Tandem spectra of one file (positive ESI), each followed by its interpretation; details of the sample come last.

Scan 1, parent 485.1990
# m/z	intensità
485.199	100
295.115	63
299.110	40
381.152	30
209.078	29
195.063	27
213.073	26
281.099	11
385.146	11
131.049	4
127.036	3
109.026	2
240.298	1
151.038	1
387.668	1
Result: Likely formula C21H34O11 ([M+Na]+, ion C21H34NaO11+). Class: Carboxylic acids and derivatives. RT 293 s.
Structure candidates for C21H34O11 [M+Na]+, most likely first: COC(=O)CC(C)OC(=O)CC(C)OC(=O)CC(C)OC(=O)CC(C)OC(=O)CC(C)O (in silico), p=23%; not listed, p=77%

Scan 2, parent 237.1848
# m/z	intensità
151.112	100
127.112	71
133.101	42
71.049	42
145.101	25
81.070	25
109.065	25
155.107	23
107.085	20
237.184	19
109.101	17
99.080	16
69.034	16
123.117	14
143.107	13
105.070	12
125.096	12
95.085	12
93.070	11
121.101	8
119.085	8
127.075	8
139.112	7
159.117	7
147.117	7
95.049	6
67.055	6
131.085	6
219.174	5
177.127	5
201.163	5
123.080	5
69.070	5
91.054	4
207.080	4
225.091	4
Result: The ion is C15H25O2+. RT 296 s.

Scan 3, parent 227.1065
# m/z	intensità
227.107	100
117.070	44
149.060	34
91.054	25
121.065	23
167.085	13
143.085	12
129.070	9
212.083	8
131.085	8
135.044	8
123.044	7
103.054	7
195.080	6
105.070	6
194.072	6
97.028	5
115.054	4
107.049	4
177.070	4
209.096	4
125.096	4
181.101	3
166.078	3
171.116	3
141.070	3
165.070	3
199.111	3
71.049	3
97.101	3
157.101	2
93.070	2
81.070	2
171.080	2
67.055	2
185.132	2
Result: The ion is C15H15O2+. RT 296 s.

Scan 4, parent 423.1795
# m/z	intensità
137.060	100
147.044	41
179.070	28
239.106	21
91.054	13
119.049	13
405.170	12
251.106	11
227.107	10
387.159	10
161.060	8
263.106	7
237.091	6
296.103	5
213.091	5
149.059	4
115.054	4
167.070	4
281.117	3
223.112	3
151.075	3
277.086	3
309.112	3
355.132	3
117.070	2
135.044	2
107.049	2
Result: Likely formula C25H26O6 ([M+H]+, ion C25H27O6+). RT 297 s.

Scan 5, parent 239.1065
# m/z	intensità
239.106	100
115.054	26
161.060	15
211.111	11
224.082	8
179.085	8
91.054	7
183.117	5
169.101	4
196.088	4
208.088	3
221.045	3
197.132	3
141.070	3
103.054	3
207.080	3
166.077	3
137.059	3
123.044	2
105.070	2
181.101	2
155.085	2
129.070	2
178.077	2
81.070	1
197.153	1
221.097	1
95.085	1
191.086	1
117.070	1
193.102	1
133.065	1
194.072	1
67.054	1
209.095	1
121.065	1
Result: The ion is C16H15O2+. RT 298 s.

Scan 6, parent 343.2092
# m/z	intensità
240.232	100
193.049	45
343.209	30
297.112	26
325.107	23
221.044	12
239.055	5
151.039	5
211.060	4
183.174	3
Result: Unknown. RT 298 s.

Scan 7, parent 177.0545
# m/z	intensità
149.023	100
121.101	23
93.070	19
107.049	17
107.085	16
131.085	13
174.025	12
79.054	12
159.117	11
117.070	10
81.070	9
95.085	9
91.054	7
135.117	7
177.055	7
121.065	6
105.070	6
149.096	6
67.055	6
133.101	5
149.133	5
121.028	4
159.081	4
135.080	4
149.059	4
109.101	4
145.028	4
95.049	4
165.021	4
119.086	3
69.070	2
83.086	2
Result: The ion is C10H9O3+. RT 300 s.
Structure candidates for C10H10O4 [M+H-H2O]+, most likely first: Monoethyl phthalate, CCOC(=O)c1ccccc1C(=O)O, p=18%; not listed, p=82%

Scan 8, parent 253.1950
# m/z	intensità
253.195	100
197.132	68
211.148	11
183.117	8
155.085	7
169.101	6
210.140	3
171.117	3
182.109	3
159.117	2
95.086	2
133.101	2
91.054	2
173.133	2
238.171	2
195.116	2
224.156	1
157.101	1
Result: The ion is C19H25+. RT 305 s.

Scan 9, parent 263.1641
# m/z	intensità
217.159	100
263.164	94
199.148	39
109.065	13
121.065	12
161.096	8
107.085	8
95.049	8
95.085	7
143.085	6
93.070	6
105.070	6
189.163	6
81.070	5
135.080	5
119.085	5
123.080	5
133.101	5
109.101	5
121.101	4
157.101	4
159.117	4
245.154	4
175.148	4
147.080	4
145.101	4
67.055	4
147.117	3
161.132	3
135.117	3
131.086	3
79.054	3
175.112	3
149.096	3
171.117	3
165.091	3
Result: Level 3: related to the [M+H-H2O]+ ion of 7-hydroxy-1,4a-dimethyl-9-oxo-7-propan-2-yl-2,3,4,4b,5,6,10,10a-octahydrophenanthrene-1-carboxylic acid, CC(C)C1(O)C=C2C(=O)CC3C(C)(C(=O)O)CCCC3(C)C2CC1, with -C4H6 (-54.0470 Da). That gives C16H23O3+. The formula is firmer than the structure. RT 305 s.

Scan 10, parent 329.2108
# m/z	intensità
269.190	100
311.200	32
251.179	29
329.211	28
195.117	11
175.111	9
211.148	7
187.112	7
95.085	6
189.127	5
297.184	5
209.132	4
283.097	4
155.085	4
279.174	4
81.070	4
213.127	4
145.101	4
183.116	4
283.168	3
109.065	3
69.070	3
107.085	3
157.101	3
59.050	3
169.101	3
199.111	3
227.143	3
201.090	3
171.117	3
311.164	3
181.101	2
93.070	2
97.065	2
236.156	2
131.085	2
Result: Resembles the [M+H-H2O]+ spectrum of 9-hydroxy-7-(2-hydroxypropan-2-yl)-1,4a-dimethyl-2,3,4,9,10,10a-hexahydrophenanthrene-1-carboxylic acid (CC(C)(O)c1ccc2c(c1)C(O)CC1C(C)(C(=O)O)CCCC21C, m/z 315.1955); the precursor differs by +CH2. That gives C21H29O3+. Most simply one more CH2 (methylated form or homolog), position undetermined. The link is tentative. RT 308 s.

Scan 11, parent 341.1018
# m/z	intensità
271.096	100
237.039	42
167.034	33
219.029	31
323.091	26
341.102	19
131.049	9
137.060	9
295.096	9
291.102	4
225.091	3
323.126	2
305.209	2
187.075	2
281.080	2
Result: The ion is C19H17O6+. RT 312 s.

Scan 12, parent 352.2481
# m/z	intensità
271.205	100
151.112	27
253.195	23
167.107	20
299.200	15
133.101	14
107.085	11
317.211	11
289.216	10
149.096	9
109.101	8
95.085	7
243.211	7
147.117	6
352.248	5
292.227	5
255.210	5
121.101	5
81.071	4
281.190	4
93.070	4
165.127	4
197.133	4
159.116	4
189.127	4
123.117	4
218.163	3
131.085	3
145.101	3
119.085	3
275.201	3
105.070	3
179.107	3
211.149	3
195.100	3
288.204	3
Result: Likely formula C20H30O4 ([M+NH4]+, ion C20H34NO4+). RT 314 s.

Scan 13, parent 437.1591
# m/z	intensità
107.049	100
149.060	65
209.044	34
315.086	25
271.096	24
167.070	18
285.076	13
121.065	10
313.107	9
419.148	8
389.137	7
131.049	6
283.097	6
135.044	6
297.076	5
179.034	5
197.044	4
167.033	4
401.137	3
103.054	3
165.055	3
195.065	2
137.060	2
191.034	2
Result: Likely formula C25H24O7 ([M+H]+, ion C25H25O7+). RT 314 s.

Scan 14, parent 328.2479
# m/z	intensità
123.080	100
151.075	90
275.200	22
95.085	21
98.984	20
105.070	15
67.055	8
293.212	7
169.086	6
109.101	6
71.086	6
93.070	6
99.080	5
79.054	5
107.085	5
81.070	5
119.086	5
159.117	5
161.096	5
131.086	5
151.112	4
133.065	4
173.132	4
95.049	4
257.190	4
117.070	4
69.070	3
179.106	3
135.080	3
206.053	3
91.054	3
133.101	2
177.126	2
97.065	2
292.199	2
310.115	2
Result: Likely formula C18H30O4 ([M+NH4]+, ion C18H34NO4+). RT 315 s.

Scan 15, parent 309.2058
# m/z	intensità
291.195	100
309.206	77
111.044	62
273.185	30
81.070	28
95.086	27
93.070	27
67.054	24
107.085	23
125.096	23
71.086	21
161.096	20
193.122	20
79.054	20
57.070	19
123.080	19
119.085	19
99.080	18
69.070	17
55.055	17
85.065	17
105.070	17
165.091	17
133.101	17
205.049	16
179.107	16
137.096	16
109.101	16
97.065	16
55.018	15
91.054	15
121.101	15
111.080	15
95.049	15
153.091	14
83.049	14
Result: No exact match. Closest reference: FA 18:3;O2 ([M+H-H2O]+ 293.2111), shifted by +15.9949 (+O). Ion formula C18H29O4+. Treat the relationship as a lead only. RT 317 s.

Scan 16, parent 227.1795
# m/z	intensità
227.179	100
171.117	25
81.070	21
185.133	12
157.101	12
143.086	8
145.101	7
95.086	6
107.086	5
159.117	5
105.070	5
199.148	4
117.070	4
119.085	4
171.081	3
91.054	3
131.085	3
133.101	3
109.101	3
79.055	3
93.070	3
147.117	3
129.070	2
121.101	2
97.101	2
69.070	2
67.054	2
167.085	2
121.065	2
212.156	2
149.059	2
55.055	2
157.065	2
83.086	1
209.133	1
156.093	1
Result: The ion is C17H23+. RT 323 s.

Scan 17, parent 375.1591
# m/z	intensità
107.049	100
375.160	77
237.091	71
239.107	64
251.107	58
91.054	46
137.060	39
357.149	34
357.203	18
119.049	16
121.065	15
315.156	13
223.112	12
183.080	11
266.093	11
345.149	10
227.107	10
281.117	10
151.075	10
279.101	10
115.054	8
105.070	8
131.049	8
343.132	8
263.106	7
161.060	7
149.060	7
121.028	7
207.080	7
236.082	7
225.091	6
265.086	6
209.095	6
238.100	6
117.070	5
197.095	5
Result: The ion is C24H23O4+. RT 323 s.

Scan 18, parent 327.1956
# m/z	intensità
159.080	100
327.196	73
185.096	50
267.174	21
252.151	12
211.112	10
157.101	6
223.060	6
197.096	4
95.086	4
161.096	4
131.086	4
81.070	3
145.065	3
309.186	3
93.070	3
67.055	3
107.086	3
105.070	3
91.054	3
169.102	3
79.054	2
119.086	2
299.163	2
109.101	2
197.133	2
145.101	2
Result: The ion is C21H27O3+. RT 324 s.

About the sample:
Source given for the study: environmental samples
Acquired on: Q Exactive
Study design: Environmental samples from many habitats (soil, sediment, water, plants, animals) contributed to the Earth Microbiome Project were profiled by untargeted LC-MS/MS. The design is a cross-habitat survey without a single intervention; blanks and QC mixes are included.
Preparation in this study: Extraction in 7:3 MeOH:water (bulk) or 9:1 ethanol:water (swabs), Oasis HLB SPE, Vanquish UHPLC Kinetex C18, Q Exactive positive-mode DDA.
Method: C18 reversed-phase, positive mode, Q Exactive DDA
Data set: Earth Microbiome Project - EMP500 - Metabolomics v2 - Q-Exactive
